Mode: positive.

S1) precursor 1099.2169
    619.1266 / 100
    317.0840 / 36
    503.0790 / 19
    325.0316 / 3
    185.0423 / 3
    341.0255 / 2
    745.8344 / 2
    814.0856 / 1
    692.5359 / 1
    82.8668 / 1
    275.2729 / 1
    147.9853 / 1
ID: Unknown. Observed at 256 s.

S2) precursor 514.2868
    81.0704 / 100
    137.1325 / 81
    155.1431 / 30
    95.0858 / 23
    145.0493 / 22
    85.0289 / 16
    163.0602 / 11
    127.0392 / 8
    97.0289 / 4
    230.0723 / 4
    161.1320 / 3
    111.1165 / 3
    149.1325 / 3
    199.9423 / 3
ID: Ion C22H44NO12+, likely [M+NH4]+ of C22H40O12; structure open. Estimated probability 0.98. Observed at 246 s.

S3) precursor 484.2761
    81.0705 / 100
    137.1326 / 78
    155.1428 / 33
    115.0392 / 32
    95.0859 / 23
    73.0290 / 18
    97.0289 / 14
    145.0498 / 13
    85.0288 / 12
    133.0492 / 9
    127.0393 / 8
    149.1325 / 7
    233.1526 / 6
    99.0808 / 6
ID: Ion C21H42NO11+, likely [M+NH4]+ of C21H38O11; structure open. Estimated probability 0.97. Observed at 268 s.

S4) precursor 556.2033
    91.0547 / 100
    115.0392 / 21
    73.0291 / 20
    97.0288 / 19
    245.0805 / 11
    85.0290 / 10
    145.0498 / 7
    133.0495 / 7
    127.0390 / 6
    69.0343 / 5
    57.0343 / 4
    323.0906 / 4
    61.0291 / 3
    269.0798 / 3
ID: Ion C25H34NO13+, likely [M+NH4]+ of C25H30O13; structure open. Estimated probability 0.99. Observed at 291 s.
Candidates for C25H30O13 [M+NH4]+, with the chance of each: O=C(OCc1ccccc1)c1cc(O)ccc1OC1OC(COC2OCC(O)C(O)C2O)C(O)C(O)C1O (in silico) (8%); O=C(OCc1ccccc1)c1c(O)cccc1OC1OC(COC2OCC(O)C(O)C2O)C(O)C(O)C1O (in silico) (5%); O=C(OCc1ccccc1)c1ccc(OC2OC(COC3OCC(O)C(O)C3O)C(O)C(O)C2O)cc1O (4%); something else (83%)

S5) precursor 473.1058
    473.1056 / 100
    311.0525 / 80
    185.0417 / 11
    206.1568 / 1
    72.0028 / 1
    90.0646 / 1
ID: The ion is C21H22NaO11+. Estimated probability 0.95. Observed at 245 s.
Candidates for C21H22O11 [M+Na]+, with the chance of each: Hovetrichoside C, O=C1c2c(OC3OC(CO)C(O)C(O)C3O)cc(O)cc2OC1(O)Cc1ccc(O)cc1 (28%); Maesopsin 6-glucopyranoside, O=C1c2c(O)cc(OC3OC(CO)C(O)C(O)C3O)cc2OC1(O)Cc1ccc(O)cc1 (8%); something else (64%)

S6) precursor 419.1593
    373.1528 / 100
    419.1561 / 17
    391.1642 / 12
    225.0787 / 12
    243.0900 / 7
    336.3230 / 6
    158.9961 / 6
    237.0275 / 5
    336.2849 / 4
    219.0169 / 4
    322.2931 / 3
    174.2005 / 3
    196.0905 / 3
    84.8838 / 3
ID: Unknown. Observed at 296 s.

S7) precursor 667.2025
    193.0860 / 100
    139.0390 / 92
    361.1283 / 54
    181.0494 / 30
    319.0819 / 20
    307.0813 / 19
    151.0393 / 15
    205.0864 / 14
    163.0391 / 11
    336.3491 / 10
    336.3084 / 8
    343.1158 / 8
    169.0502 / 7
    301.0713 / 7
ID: Ion C34H35O14+, likely [M+H]+ of C34H34O14; structure open. Estimated probability 0.98. Observed at 304 s.

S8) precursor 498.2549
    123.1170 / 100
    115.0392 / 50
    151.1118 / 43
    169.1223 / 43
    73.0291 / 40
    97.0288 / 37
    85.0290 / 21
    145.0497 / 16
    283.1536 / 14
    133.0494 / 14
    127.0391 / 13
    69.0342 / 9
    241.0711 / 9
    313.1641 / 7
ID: Ion C21H40NO12+, likely [M+NH4]+ of C21H36O12; structure open. Estimated probability 0.99. Observed at 251 s.

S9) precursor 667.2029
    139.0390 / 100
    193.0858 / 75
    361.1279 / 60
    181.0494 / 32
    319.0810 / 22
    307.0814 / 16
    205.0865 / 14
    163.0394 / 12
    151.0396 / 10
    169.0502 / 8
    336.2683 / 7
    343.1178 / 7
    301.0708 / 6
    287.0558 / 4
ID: Ion C34H35O14+, likely [M+H]+ of C34H34O14; structure open. Estimated probability 0.98. Observed at 297 s.

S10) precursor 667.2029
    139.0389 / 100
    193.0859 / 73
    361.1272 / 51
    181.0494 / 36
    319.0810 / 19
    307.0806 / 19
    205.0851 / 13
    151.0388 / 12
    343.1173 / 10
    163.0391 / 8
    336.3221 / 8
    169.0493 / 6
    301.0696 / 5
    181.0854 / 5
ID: Ion C34H35O14+, likely [M+H]+ of C34H34O14; structure open. Estimated probability 0.98. Observed at 302 s.

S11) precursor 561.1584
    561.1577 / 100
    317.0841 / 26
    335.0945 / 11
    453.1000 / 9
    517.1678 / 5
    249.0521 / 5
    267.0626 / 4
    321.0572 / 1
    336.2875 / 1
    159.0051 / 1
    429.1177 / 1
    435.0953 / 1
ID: Ion C25H30NaO13+, likely [M+Na]+ of C25H30O13; structure open. Estimated probability 0.99. Observed at 291 s.
Candidates for C25H30O13 [M+Na]+, with the chance of each: O=C(OCc1ccccc1)c1c(O)cccc1OC1OC(COC2OCC(O)C(O)C2O)C(O)C(O)C1O (in silico) (15%); O=C(OCc1ccccc1)c1c(O)cccc1OC1OC(COC2OCC(O)(CO)C2O)C(O)C(O)C1O (8%); something else (77%)

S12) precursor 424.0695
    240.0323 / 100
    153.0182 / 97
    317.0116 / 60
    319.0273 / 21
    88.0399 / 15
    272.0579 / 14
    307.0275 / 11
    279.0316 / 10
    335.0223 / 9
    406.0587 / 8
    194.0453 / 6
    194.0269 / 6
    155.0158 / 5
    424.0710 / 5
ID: Ion C18H18NO9S+, likely [M+H]+ of C18H17NO9S; structure open. Estimated probability 0.96. Observed at 242 s.
Candidates for C18H17NO9S [M+H]+, with the chance of each: NC(CSc1c(C2Oc3cc(O)cc(O)c3C(=O)C2O)ccc(O)c1O)C(=O)O (in silico) (11%); NC(CSc1cc(C2Oc3cc(O)cc(O)c3C(=O)C2O)cc(O)c1O)C(=O)O (in silico) (3%); something else (86%)

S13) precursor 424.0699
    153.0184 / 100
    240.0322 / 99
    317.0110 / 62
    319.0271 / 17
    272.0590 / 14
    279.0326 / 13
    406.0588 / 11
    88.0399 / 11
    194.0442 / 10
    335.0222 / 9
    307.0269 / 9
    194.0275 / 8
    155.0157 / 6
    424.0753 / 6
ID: Ion C18H18NO9S+, likely [M+H]+ of C18H17NO9S; structure open. Estimated probability 0.95. Observed at 243 s.
Candidates for C18H17NO9S [M+H]+, with the chance of each: NC(CSc1c(C2Oc3cc(O)cc(O)c3C(=O)C2O)ccc(O)c1O)C(=O)O (in silico) (11%); NC(CSc1cc(C2Oc3cc(O)cc(O)c3C(=O)C2O)cc(O)c1O)C(=O)O (in silico) (3%); something else (86%)

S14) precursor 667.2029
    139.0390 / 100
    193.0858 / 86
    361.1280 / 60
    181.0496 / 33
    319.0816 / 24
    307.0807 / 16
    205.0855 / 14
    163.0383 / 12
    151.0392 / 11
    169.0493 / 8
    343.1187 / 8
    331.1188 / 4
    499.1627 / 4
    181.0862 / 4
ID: Ion C34H35O14+, likely [M+H]+ of C34H34O14; structure open. Estimated probability 0.98. Observed at 303 s.

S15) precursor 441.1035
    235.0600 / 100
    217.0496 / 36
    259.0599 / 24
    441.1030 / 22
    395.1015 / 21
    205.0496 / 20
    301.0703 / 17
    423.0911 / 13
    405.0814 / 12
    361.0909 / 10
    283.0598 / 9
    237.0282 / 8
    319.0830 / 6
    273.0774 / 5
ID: Ion C19H21O12+, likely [M+H]+ of C19H20O12; structure open. Class: Benzopyrans. Estimated probability 0.97. Observed at 245 s.
Candidates for C19H20O12 [M+H]+, with the chance of each: Cc1cc(=O)c2c(O)c(C3OC(COC(=O)CC(=O)O)C(O)C(O)C3O)c(O)cc2o1 (in silico) (8%); Cc1cc(=O)c2c(O)cc(O)c(C3OC(COC(=O)CC(=O)O)C(O)C(O)C3O)c2o1 (in silico) (6%); something else (86%)

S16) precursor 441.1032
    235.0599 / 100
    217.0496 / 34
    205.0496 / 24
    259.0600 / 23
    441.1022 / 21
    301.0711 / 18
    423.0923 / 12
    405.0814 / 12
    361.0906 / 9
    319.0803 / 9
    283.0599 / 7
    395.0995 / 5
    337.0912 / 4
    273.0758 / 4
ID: Ion C19H21O12+, likely [M+H]+ of C19H20O12; structure open. Estimated probability 0.98. Observed at 244 s.
Candidates for C19H20O12 [M+H]+, with the chance of each: Cc1cc(=O)c2c(O)c(C3OC(COC(=O)CC(=O)O)C(O)C(O)C3O)c(O)cc2o1 (in silico) (8%); Cc1cc(=O)c2c(O)cc(O)c(C3OC(COC(=O)CC(=O)O)C(O)C(O)C3O)c2o1 (in silico) (6%); something else (86%)

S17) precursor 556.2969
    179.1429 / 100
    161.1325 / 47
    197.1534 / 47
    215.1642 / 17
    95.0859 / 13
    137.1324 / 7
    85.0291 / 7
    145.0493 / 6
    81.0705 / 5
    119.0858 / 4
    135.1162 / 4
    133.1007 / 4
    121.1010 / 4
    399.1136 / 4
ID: Ion C24H46NO13+, likely [M+NH4]+ of C24H42O13; structure open. Estimated probability 0.97. Observed at 285 s.

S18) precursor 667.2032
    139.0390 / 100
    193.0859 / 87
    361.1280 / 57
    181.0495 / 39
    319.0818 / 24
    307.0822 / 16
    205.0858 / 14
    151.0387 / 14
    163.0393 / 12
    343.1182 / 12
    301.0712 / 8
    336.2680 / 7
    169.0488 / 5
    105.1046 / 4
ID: Ion C34H35O14+, likely [M+H]+ of C34H34O14; structure open. Estimated probability 0.98. Observed at 297 s.

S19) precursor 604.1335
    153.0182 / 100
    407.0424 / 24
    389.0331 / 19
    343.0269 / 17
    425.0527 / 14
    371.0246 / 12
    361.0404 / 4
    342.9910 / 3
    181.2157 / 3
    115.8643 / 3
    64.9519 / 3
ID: Unassigned. Observed at 251 s.

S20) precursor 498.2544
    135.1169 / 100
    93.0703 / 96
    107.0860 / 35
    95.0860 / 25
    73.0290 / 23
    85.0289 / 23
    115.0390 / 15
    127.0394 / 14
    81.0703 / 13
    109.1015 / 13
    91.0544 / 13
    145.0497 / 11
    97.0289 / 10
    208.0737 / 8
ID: Ion C21H40NO12+, likely [M+NH4]+ of C21H36O12; structure open. Estimated probability 0.96. Observed at 264 s.

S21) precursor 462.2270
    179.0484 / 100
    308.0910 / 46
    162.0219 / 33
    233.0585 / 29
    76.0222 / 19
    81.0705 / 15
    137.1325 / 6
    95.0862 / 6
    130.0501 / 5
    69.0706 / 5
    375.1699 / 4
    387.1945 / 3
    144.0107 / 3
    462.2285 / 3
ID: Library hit: CCCCCCCCCC(=O)NC(CCC(=O)NC(CS)C(=O)NCC(=O)O)C(=O)O; C20H35N3O7S; [M+H]+. Observed at 290 s.

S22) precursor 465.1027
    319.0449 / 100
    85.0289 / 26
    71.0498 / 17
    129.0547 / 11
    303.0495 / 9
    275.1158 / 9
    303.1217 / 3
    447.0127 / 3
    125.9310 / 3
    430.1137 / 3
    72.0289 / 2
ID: Level 2: Myricitrin | C21H20O12 | [M+H]+ | CC1OC(Oc2c(-c3cc(O)c(O)c(O)c3)oc3cc(O)cc(O)c3c2=O)C(O)C(O)C1O A positional isomer or stereoisomer could give the same spectrum. Observed at 249 s.

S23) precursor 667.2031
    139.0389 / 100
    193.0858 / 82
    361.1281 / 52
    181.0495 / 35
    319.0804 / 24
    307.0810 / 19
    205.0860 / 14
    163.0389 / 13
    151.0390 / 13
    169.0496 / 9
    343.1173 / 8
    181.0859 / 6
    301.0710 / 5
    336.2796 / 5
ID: Ion C34H35O14+, likely [M+H]+ of C34H34O14; structure open. Estimated probability 0.98. Observed at 298 s.

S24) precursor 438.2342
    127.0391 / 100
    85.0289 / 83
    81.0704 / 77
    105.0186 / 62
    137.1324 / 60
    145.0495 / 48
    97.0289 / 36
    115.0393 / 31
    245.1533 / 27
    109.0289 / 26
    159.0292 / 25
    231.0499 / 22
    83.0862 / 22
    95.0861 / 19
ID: Ion C19H36NO10+, likely [M+NH4]+ of C19H32O10; structure open. Estimated probability 0.95. Observed at 300 s.

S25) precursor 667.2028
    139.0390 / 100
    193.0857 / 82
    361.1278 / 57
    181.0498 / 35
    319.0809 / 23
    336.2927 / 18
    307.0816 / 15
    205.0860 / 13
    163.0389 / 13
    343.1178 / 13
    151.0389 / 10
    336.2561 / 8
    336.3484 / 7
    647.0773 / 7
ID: Ion C34H35O14+, likely [M+H]+ of C34H34O14; structure open. Estimated probability 0.97. Observed at 293 s.

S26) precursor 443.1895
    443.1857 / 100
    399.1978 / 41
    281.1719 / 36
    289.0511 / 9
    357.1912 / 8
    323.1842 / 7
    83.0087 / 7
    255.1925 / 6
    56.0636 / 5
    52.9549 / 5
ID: No confident match or formula. Observed at 303 s.

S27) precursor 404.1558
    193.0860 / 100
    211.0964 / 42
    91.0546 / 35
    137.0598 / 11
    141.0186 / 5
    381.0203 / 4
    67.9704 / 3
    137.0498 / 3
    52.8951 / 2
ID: Ion C17H26NO10+, likely [M+NH4]+ of C17H22O10; structure open. Class: Organooxygen compounds. Estimated probability 1.00. Observed at 268 s.
Candidates for C17H22O10 [M+NH4]+, with the chance of each: O=C(Cc1ccccc1)OCC(CO)OC1OC(C(=O)O)C(O)C(O)C1O (in silico) (7%); O=C(Cc1ccccc1)OCC(O)COC1OC(C(=O)O)C(O)C(O)C1O (in silico) (4%); something else (89%)

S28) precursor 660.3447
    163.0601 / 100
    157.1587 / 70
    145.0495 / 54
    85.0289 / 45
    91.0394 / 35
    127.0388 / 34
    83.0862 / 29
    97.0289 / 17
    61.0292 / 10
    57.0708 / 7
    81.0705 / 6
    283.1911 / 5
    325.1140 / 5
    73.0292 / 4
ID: Ion C28H54NO16+, likely [M+NH4]+ of C28H50O16; structure open. Estimated probability 0.98. Observed at 303 s.

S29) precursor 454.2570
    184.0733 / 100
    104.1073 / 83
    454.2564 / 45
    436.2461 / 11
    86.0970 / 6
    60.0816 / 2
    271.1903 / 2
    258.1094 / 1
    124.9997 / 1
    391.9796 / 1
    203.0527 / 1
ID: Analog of LPC 10:0; mass difference +42.0106, +C2H2O. Formula C20H40NO8P, [M+H]+. Treat the relationship as a lead only. Observed at 304 s.

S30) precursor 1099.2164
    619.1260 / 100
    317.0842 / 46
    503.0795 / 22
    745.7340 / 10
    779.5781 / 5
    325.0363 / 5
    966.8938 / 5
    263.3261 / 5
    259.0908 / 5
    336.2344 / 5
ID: Not annotated. Observed at 257 s.

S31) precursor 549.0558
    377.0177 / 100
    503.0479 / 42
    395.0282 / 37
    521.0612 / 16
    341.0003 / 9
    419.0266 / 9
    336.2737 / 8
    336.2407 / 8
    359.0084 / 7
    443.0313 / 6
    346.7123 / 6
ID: No annotation. Observed at 274 s.

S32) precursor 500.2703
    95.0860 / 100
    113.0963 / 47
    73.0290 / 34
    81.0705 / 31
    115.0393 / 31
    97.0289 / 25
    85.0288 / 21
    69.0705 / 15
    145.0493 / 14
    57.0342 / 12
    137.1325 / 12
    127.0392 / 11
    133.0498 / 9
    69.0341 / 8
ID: Ion C21H42NO12+, likely [M+NH4]+ of C21H38O12; structure open. Estimated probability 0.97. Observed at 279 s.

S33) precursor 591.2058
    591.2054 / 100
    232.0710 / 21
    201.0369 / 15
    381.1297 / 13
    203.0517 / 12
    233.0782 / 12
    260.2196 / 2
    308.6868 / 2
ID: Ion C27H36NaO13+, likely [M+Na]+ of C27H36O13; structure open. Estimated probability 0.94. Observed at 268 s.
Candidates for C27H36O13 [M+Na]+, with the chance of each: Guaiacylglycerol beta-sinapyl ether 7-O-glucoside, COc1cc(C(OC2OC(CO)C(O)C(O)C2O)C(CO)Oc2c(OC)cc(C=CCO)cc2OC)ccc1O (46%); COc1cc(C=CCO)ccc1OC(CO)C(OC1OC(CO)C(O)C(O)C1O)c1cc(OC)c(O)c(OC)c1 (13%); Citrusin B, COc1cc(C(O)C(CO)Oc2c(OC)cc(C=CCO)cc2OC)ccc1OC1OC(CO)C(O)C(O)C1O (6%); something else (35%)

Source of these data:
Organism or sample type: Pelargonium
Instrument: Orbitrap Fusion
This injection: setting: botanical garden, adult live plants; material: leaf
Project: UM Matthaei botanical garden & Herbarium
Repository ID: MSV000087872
